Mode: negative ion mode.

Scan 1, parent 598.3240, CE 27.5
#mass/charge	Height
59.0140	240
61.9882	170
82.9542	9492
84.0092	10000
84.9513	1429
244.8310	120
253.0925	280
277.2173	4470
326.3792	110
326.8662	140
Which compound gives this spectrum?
Unassigned.

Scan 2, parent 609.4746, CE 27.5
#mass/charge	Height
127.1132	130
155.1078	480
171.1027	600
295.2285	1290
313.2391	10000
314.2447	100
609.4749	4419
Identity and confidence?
Composition C36H65O7-; not identified further. Likely class: Carboxylic acids and derivatives.
Fragment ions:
  155.1078: C9H15O2-
  171.1027: C9H15O3-
  295.2285: C18H31O3-
  313.2391: C18H33O4-
  609.4749: C36H65O7- precursor

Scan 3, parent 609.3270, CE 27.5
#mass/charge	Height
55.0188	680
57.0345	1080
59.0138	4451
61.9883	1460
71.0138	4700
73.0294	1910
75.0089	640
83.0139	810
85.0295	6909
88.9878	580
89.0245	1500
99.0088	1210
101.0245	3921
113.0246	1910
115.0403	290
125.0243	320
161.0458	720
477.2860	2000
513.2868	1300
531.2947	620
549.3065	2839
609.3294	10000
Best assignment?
Composition C32H49O11-; not identified further. Likely class: Steroids and steroid derivatives.
Fragment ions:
  55.0188: C3H3O-
  57.0345: C3H5O-
  59.0138: C2H3O2-
  71.0138: C3H3O2-
  73.0294: C3H5O2-
  75.0089: C2H3O3-
  83.0139: C4H3O2-
  85.0295: C4H5O2-
  88.9878: C2HO4-
  89.0245: C3H5O3-
  99.0088: C4H3O3-
  101.0245: C4H5O3-
  113.0246: C5H5O3-
  115.0403: C5H7O3-
  125.0243: C6H5O3-
  161.0458: C6H9O5-
  477.2860: C27H41O7- loss of C5H8O4
  513.2868: C30H41O7- loss of C2H8O4
  549.3065: C30H45O9- loss of C2H4O2
  609.3294: C32H49O11- precursor

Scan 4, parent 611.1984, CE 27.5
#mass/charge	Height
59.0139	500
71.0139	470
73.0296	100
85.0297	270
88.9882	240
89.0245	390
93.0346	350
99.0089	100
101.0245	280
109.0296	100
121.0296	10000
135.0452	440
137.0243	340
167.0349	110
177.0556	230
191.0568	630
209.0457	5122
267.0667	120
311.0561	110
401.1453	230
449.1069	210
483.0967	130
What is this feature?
Composition C28H35O15-; not identified further.
Fragment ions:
  59.0139: C2H3O2-
  71.0139: C3H3O2-
  121.0296: C7H5O2-
  135.0452: C8H7O2-
  191.0568: C7H11O6-
  209.0457: C10H9O5-

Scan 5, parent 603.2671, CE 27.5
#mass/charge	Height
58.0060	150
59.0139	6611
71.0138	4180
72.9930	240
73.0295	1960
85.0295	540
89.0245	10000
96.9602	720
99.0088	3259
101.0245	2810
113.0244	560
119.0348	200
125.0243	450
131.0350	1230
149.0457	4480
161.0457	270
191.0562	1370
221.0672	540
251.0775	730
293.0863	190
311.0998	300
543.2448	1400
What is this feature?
Composition C28H43O14-; not identified further.
Fragment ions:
  59.0139: C2H3O2-
  71.0138: C3H3O2-
  73.0295: C3H5O2-
  85.0295: C4H5O2-
  89.0245: C3H5O3-
  99.0088: C4H3O3-
  101.0245: C4H5O3-
  113.0244: C5H5O3-
  125.0243: C6H5O3-
  131.0350: C5H7O4-
  149.0457: C5H9O5-
  191.0562: C7H11O6-
  221.0672: C8H13O7-
  251.0775: C9H15O8-
  543.2448: C26H39O12- loss of C2H4O2

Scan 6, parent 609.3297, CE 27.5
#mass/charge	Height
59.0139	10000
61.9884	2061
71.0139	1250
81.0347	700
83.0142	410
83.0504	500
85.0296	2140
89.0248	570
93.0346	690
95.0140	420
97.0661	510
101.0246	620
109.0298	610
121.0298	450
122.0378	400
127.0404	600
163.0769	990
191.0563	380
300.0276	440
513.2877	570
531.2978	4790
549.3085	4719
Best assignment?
Tentative composition C32H49O11-.
Fragment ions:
  59.0139: C2H3O2-
  71.0139: C3H3O2-
  81.0347: C5H5O-
  83.0142: C4H3O2-
  83.0504: C5H7O-
  85.0296: C4H5O2-
  89.0248: C3H5O3-
  93.0346: C6H5O-
  95.0140: C5H3O2-
  97.0661: C6H9O-
  101.0246: C4H5O3-
  109.0298: C6H5O2-
  121.0298: C7H5O2-
  127.0404: C6H7O3-
  163.0769: C10H11O2-
  513.2877: C30H41O7- loss of C2H8O4
  531.2978: C30H43O8- loss of C2H6O3
  549.3085: C30H45O9- loss of C2H4O2

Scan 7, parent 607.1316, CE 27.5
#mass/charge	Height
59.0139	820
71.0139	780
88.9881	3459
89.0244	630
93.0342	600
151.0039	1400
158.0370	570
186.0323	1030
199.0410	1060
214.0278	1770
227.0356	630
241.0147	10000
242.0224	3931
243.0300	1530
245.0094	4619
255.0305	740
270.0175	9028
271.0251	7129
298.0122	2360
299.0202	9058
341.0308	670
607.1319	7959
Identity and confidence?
C27H27O16-; most likely C27H28O16 as [M-H]-. No structure assigned.
Fragment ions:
  59.0139: C2H3O2-
  71.0139: C3H3O2-
  88.9881: C2HO4-
  89.0244: C3H5O3-
  93.0342: C6H5O-
  186.0323: C11H6O3-•
  199.0410: C12H7O3-
  227.0356: C13H7O4-
  243.0300: C13H7O5-
  341.0308: C17H9O8-
  607.1319: C27H27O16- precursor

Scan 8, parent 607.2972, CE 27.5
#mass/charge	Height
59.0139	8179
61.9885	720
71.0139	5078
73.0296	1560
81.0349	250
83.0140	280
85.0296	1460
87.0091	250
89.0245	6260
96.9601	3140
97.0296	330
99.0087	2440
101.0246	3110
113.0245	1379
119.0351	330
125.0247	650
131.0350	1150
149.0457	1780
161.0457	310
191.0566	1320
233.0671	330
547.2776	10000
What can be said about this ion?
Composition C28H47O14-; not identified further.
Fragment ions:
  59.0139: C2H3O2-
  71.0139: C3H3O2-
  73.0296: C3H5O2-
  85.0296: C4H5O2-
  89.0245: C3H5O3-
  99.0087: C4H3O3-
  101.0246: C4H5O3-
  113.0245: C5H5O3-
  125.0247: C6H5O3-
  131.0350: C5H7O4-
  149.0457: C5H9O5-
  191.0566: C7H11O6-
  547.2776: C26H43O12- loss of C2H4O2

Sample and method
Organism listed for the study: Crataegus pinnatifida
MS platform: Q Exactive
Title: Reference metabolome of Crataegus pinnatifida, several tissues, redundant spectra removed
